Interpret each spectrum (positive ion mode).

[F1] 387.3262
95.086(9999) = C7H11+
97.101(4917) = C7H13+
103.054(339)
105.070(4253) = C8H9+
109.101(7314) = C8H13+
111.117(2661) = C8H15+
121.065(1610) = C8H9O+
123.117(4191) = C9H15+
125.133(432) = C9H17+
137.133(1888) = C10H17+
151.148(474) = C11H19+
179.180(211)
193.195(287)
249.258(547) = C18H33+
267.268(1240) = C18H35O+
Result: Composition C26H43O2+; not identified further. RT 40.0 min.

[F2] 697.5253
146.982(1527) = C2H5NaO4P+
474.467(270)
492.477(266)
514.459(9999) = C32H61NNaO2+
638.452(4277) = C34H66NNaO6P+
697.524(276) = C37H75N2NaO6P+ (precursor)
Result: Lipid SM 32:1;O2 (C37H75N2O6P, [M+Na]+); chains and positions are not fixed. RT 41.4 min.

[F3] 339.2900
93.070(321) = C7H9+
95.086(1246) = C7H11+
97.065(191) = C6H9O+
97.101(956) = C7H13+
107.086(394) = C8H11+
109.101(952) = C8H13+
111.081(182) = C7H11O+
111.117(512) = C8H15+
121.101(1158) = C9H13+
123.117(365) = C9H15+
135.117(1087) = C10H15+
139.112(257) = C9H15O+
149.133(619) = C11H17+
153.128(181) = C10H17O+
163.148(283) = C12H19+
247.242(402) = C18H31+
265.253(507) = C18H33O+
339.290(9999) = C21H39O3+ (precursor)
Result: Composition C21H39O3+; not identified further. RT 42.3 min.

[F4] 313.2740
91.054(66) = C7H7+
95.086(1222) = C7H11+
97.101(435) = C7H13+
101.060(78) = C5H9O2+
103.075(216) = C5H11O2+
109.101(907) = C8H13+
111.044(105) = C6H7O2+
111.117(99) = C8H15+
117.091(83) = C6H13O2+
123.117(489) = C9H15+
129.055(81) = C6H9O3+
137.132(219) = C10H17+
151.148(89) = C11H19+
183.101(85)
221.226(79) = C16H29+
239.237(393) = C16H31O+
257.247(1411) = C16H33O2+
313.274(9999) = C19H37O3+ (precursor)
Result: Composition C19H37O3+; not identified further. RT 42.3 min.

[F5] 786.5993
184.073(9999) = C5H15NO4P+
503.207(682)
507.226(571)
522.429(1166) = C28H61NO5P+
528.396(541)
532.743(538)
572.625(598)
627.358(825)
663.488(1876)
701.605(1211)
725.485(2206)
726.548(524) = C41H77NO7P+
727.675(3164)
730.531(1441)
736.435(490)
743.541(1464)
754.472(564)
768.610(6592)
Result: phosphatidylcholine; PC 36:2; C44H84NO8P; [M+H]+. RT 42.5 min.

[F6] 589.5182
93.070(3652) = C7H9+
95.086(9999) = C7H11+
97.101(5004) = C7H13+
107.086(2844) = C8H11+
109.101(6371) = C8H13+
111.117(2285) = C8H15+
121.101(7885) = C9H13+
123.117(2834) = C9H15+
135.117(6303) = C10H15+
137.132(1148) = C10H17+
149.132(2988) = C11H17+
151.148(802) = C11H19+
153.127(831) = C10H17O+
163.148(1108) = C12H19+
233.227(602) = C17H29+
251.236(1019) = C17H31O+
265.252(788) = C18H33O+
589.516(1867) = C38H69O4+ (precursor)
Result: C38H69O4+; most likely C38H70O5 as [M+H-H2O]+. No structure assigned. Likely class: Glycerolipids. RT 42.7 min.

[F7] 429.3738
95.086(381)
98.984(993)
109.101(346)
149.096(952) = C10H13O+
163.112(1705) = C11H15O+
165.091(9999) = C10H13O2+
175.112(604) = C12H15O+
177.091(1317) = C11H13O2+
191.107(1389) = C12H15O2+
201.127(391)
205.122(1562) = C13H17O2+
219.138(958) = C14H19O2+
233.154(528) = C15H21O2+
247.169(302)
275.201(296)
303.232(277)
401.342(286)
429.372(1175) = C29H49O2+ (precursor)
Result: Composition C29H49O2+; not identified further. Likely class: Prenol lipids. RT 42.9 min.

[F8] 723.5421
146.982(1390) = C2H5NaO4P+
184.073(363)
500.482(223)
518.493(218)
540.475(9999) = C34H63NNaO2+
664.467(3684) = C36H68NNaO6P+
723.541(374) = C39H77N2NaO6P+ (precursor)
Result: Lipid SM 34:2;O2 (C39H77N2O6P, [M+Na]+); chains and positions are not fixed. RT 42.9 min.

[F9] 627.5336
91.054(1421) = C7H7+
93.070(3501) = C7H9+
95.086(6933) = C7H11+
97.101(2328) = C7H13+
105.070(1133) = C8H9+
107.086(3596) = C8H11+
109.101(4521) = C8H13+
111.117(973) = C8H15+
119.086(1291) = C9H11+
121.101(4809) = C9H13+
123.117(2023) = C9H15+
133.101(998) = C10H13+
135.117(3562) = C10H15+
149.133(1853) = C11H17+
163.148(2531) = C12H19+
247.242(965) = C18H31+
265.253(2051) = C18H33O+
627.534(9999) = C41H71O4+ (precursor)
Result: C41H71O4+; most likely C41H72O5 as [M+H-H2O]+. No structure assigned. Likely class: Glycerolipids. RT 42.9 min.

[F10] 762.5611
95.086(552) = C7H11+
97.101(411) = C7H13+
109.101(343)
111.117(208)
121.101(491) = C9H13+
125.000(237)
135.117(589) = C10H15+
149.132(425) = C11H17+
184.073(9999) = C5H15NO4P+
185.077(707)
186.077(334)
247.242(574) = C18H31+
265.252(1642) = C18H33O+
308.295(376)
339.289(3591) = C21H39O3+
603.534(3344) = C39H71O4+
621.545(2871) = C39H73O5+
Result: Composition C41H81NO9P+; not identified further. RT 43.5 min.

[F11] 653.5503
91.054(5615) = C7H7+
93.070(4895) = C7H9+
95.086(9999) = C7H11+
97.101(3957) = C7H13+
105.070(5258) = C8H9+
107.086(3842) = C8H11+
109.101(6450) = C8H13+
119.086(6161) = C9H11+
121.101(6010) = C9H13+
123.117(2571) = C9H15+
131.086(3481) = C10H11+
133.101(4902) = C10H13+
135.117(5336) = C10H15+
147.117(2402) = C11H15+
149.133(2495) = C11H17+
203.179(2632) = C15H23+
265.253(2431) = C18H33O+
653.549(7934) = C43H73O4+ (precursor)
Result: Composition C43H73O4+; not identified further. RT 45.6 min.

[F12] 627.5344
91.054(1669) = C7H7+
93.070(3877) = C7H9+
95.086(6279) = C7H11+
97.101(1975) = C7H13+
107.086(3029) = C8H11+
109.101(4191) = C8H13+
119.086(1645) = C9H11+
121.101(4855) = C9H13+
123.117(1706) = C9H15+
131.085(1207) = C10H11+
133.101(1193) = C10H13+
135.117(3337) = C10H15+
149.132(1704) = C11H17+
205.195(1701) = C15H25+
265.252(1597) = C18H33O+
339.289(9999) = C21H39O3+
341.305(3198) = C21H41O3+
627.533(5561) = C41H71O4+ (precursor)
Result: C41H71O4+; most likely C41H72O5 as [M+H-H2O]+. No structure assigned. Likely class: Glycerolipids. RT 46.0 min.

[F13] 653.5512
91.054(4316) = C7H7+
93.070(2910) = C7H9+
95.086(6850) = C7H11+
97.101(2499) = C7H13+
105.070(3264) = C8H9+
107.086(1993) = C8H11+
109.101(4130) = C8H13+
117.070(2434) = C9H9+
119.086(3298) = C9H11+
121.101(2281) = C9H13+
123.117(1783) = C9H15+
131.086(3864) = C10H11+
133.101(2313) = C10H13+
145.101(2224) = C11H13+
331.130(5122)
367.321(2019) = C23H43O3+
387.193(1936)
653.549(9999) = C43H73O4+ (precursor)
Result: Composition C43H73O4+; not identified further. RT 47.1 min.

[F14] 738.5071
91.055(837) = C7H7+
93.070(720) = C7H9+
95.086(1261) = C7H11+
105.070(826) = C8H9+
107.086(630) = C8H11+
109.101(609) = C8H13+
119.086(1265) = C9H11+
121.101(1226) = C9H13+
133.101(787) = C10H13+
135.117(1198) = C10H15+
184.073(7157) = C5H15NO4P+
203.179(1565) = C15H23+
237.221(1334) = C16H29O+
311.258(9345) = C19H35O3+
330.279(907) = C22H36NO+
365.269(653) = C22H37O4+
597.488(9999) = C39H65O4+
640.444(5351) = C36H65O7P+•
Result: Composition C41H73NO8P+; not identified further. RT 47.5 min.

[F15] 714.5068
93.070(713) = C7H9+
95.086(2066) = C7H11+
97.101(608) = C7H13+
107.086(679) = C8H11+
109.101(1431) = C8H13+
121.101(1406) = C9H13+
123.117(1044) = C9H15+
125.000(438) = C2H6O4P+
133.101(388)
135.117(1337) = C10H15+
137.133(568) = C10H17+
149.133(558) = C11H17+
184.073(9999) = C5H15NO4P+
237.221(688) = C16H29O+
263.237(511) = C18H31O+
306.279(668) = C20H36NO+
311.258(419) = C19H35O3+
573.488(2824) = C37H65O4+
Result: Composition C39H73NO8P+; not identified further. Likely class: Glycerophospholipids. RT 48.0 min.

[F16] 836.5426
91.054(727) = C7H7+
95.086(646) = C7H11+
96.864(608)
131.087(850)
184.073(9999)
199.137(595)
317.241(757)
340.853(627)
341.306(2098) = C21H41O3+
341.708(581)
364.182(555)
366.339(641) = C23H44NO2+
459.732(557)
460.197(619)
640.693(543)
651.533(5585)
719.119(644)
727.705(555)
Result: Lipid: PS 40:6 (C46H78NO10P, [M+H]+). Sum composition; the individual chains are not resolved. RT 48.5 min.

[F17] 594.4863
104.107(9999) = C5H14NO+
125.000(406) = C2H6O4P+
184.073(1942) = C5H15NO4P+
594.485(3122) = C32H69NO6P+ (precursor)
Result: Composition C32H69NO6P+; not identified further. Likely class: Glycerophospholipids. RT 48.8 min.

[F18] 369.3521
95.086(3142) = C7H11+
107.086(1356) = C8H11+
109.101(4057) = C8H13+
121.101(1864) = C9H13+
123.117(1993) = C9H15+
133.101(1595) = C10H13+
135.117(4431) = C10H15+
147.117(6493) = C11H15+
149.133(2531) = C11H17+
161.133(5737) = C12H17+
163.148(1333) = C12H19+
175.148(2678) = C13H19+
189.164(1618) = C14H21+
203.180(1378) = C15H23+
215.180(2058) = C16H23+
243.211(1637) = C18H27+
259.242(2024) = C19H31+
369.352(9999) = C27H45+ (precursor)
Result: Composition C27H45+; not identified further. RT 49.1 min.

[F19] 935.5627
203.053(249)
265.008(455) = C6H11NaO8P+
283.019(9999) = C6H13NaO9P+
443.254(218)
653.549(1517)
675.533(1676)
693.543(239)
Result: Lipid PI 40:5 (C49H85O13P, [M+Na]+); chains and positions are not fixed. RT 49.3 min.

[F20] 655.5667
91.054(5092) = C7H7+
93.070(3271) = C7H9+
95.086(7836) = C7H11+
97.101(2595) = C7H13+
105.070(4577) = C8H9+
107.086(2381) = C8H11+
109.101(5351) = C8H13+
117.070(1828) = C9H9+
119.086(5263) = C9H11+
121.101(2409) = C9H13+
123.117(2739) = C9H15+
131.086(2330) = C10H11+
133.101(4167) = C10H13+
135.117(1586) = C10H15+
145.101(1946) = C11H13+
147.117(2389) = C11H15+
203.180(2866) = C15H23+
655.566(9999) = C43H75O4+ (precursor)
Result: C43H75O4+; most likely C43H76O5 as [M+H-H2O]+. No structure assigned. Likely class: Glycerolipids. RT 49.9 min.

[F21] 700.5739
184.073(2120)
252.268(933) = C17H34N+
264.268(9999) = C18H34N+
282.278(1207) = C18H36NO+
490.500(202)
502.493(305)
520.509(897) = C34H66NO2+
Result: Lipid: HexCer 18:1;O2/16:0 (C40H77NO8, [M+H]+). Double-bond positions are not determined. RT 50.0 min.

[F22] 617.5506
91.054(1243) = C7H7+
93.070(1874) = C7H9+
95.086(9999) = C7H11+
97.065(1865) = C6H9O+
97.101(2178) = C7H13+
105.070(721) = C8H9+
107.086(1494) = C8H11+
109.101(4826) = C8H13+
111.117(1189) = C8H15+
119.086(1313) = C9H11+
121.101(2069) = C9H13+
123.117(2192) = C9H15+
133.101(1617) = C10H13+
135.117(763) = C10H15+
137.133(522) = C10H17+
147.117(802) = C11H15+
161.132(1204) = C12H17+
341.304(2954) = C21H41O3+
Result: Composition C40H73O4+; not identified further. RT 50.3 min.

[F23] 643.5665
91.054(1936) = C7H7+
93.070(6376) = C7H9+
95.086(8866) = C7H11+
97.101(2676) = C7H13+
105.070(1750) = C8H9+
107.086(4253) = C8H11+
109.101(5556) = C8H13+
111.117(1409) = C8H15+
119.086(992) = C9H11+
121.101(4526) = C9H13+
123.117(2861) = C9H15+
133.101(1177) = C10H13+
135.117(3174) = C10H15+
145.101(1104) = C11H13+
149.132(1317) = C11H17+
191.179(2296) = C14H23+
285.258(1090) = C21H33+
643.565(9999) = C42H75O4+ (precursor)
Result: Best ion formula, uncertain: C42H75O4+. RT 50.9 min.

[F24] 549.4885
93.070(655) = C7H9+
95.086(5004) = C7H11+
97.101(2062) = C7H13+
107.086(531) = C8H11+
109.101(3286) = C8H13+
111.117(1265) = C8H15+
121.101(2447) = C9H13+
123.117(2116) = C9H15+
125.133(350) = C9H17+
135.117(2273) = C10H15+
137.133(1173) = C10H17+
149.133(1079) = C11H17+
211.206(796) = C14H27O+
219.211(571) = C16H27+
237.222(1401) = C16H29O+
239.237(928) = C16H31O+
265.253(805) = C18H33O+
549.488(9999) = C35H65O4+ (precursor)
Result: Composition C35H65O4+; not identified further. RT 51.0 min.

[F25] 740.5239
91.054(3095) = C7H7+
93.070(1963) = C7H9+
95.086(4643) = C7H11+
97.101(1045) = C7H13+
105.070(2549) = C8H9+
107.086(1138) = C8H11+
109.101(2712) = C8H13+
117.070(1026) = C9H9+
119.086(3164) = C9H11+
121.101(1327) = C9H13+
123.117(1317) = C9H15+
131.086(1311) = C10H11+
133.101(2351) = C10H13+
184.073(9999) = C5H15NO4P+
203.179(1915) = C15H23+
313.273(8974) = C19H37O3+
330.279(1439) = C22H36NO+
599.503(1770) = C39H67O4+
Result: Composition C41H75NO8P+; not identified further. RT 51.7 min.

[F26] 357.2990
115.039(9999) = C5H7O3+
133.050(864) = C5H9O4+
202.030(456)
204.193(516)
214.034(401)
278.836(485)
287.007(928)
324.139(418)
347.262(417)
Result: C21H41O4+; most likely C21H40O4 as [M+H]+. No structure assigned. Likely class: Fatty Acyls. RT 52.0 min.

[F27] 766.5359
91.054(604) = C7H7+
93.070(390)
95.086(1163) = C7H11+
97.101(470) = C7H13+
105.070(525) = C8H9+
107.086(401) = C8H11+
109.101(659) = C8H13+
119.086(702) = C9H11+
121.101(666) = C9H13+
133.101(564) = C10H13+
135.117(561) = C10H15+
184.073(9999) = C5H15NO4P+
203.179(1016) = C15H23+
265.252(908) = C18H33O+
330.280(520) = C22H36NO+
339.289(5746) = C21H39O3+
625.519(6171) = C41H69O4+
668.474(1363)
Result: Composition C43H77NO8P+; not identified further. RT 52.1 min.

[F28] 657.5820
91.054(2165) = C7H7+
93.070(7065) = C7H9+
95.086(9999) = C7H11+
97.101(3161) = C7H13+
105.070(2013) = C8H9+
107.086(4965) = C8H11+
109.101(6718) = C8H13+
111.117(1233) = C8H15+
119.086(1279) = C9H11+
121.101(5126) = C9H13+
123.117(3403) = C9H15+
133.101(1105) = C10H13+
135.117(3708) = C10H15+
137.133(1351) = C10H17+
145.101(1090) = C11H13+
149.133(1317) = C11H17+
205.195(1864) = C15H25+
657.582(9174) = C43H77O4+ (precursor)
Result: C43H77O4+; most likely C43H78O5 as [M+H-H2O]+. No structure assigned. RT 52.6 min.

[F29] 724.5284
93.070(1017) = C7H9+
95.086(1319) = C7H11+
105.070(545) = C8H9+
107.086(980) = C8H11+
109.101(790) = C8H13+
119.086(904) = C9H11+
121.101(1243) = C9H13+
129.055(1384) = C6H9O3+
131.086(560) = C10H11+
133.101(1019) = C10H13+
135.117(659) = C10H15+
147.117(627) = C11H15+
161.132(658) = C12H17+
203.179(942) = C15H23+
266.284(1614) = C18H36N+
335.258(1293) = C21H35O3+
361.274(9999) = C23H37O3+
364.261(3340) = C18H39NO4P+
Result: Composition C41H75NO7P+; not identified further. RT 53.2 min.

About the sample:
Organism: Homo sapiens
Mass spectrometer: LTQ Orbitrap Velos
Treatment: pandemic H1N1 influenza virus (Cal04)
Strain: Calu-3
Method: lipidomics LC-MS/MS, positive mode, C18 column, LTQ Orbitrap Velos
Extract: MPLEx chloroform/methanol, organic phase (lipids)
Time: 12 h
Material: cultured lung cells, lipid extract
Study: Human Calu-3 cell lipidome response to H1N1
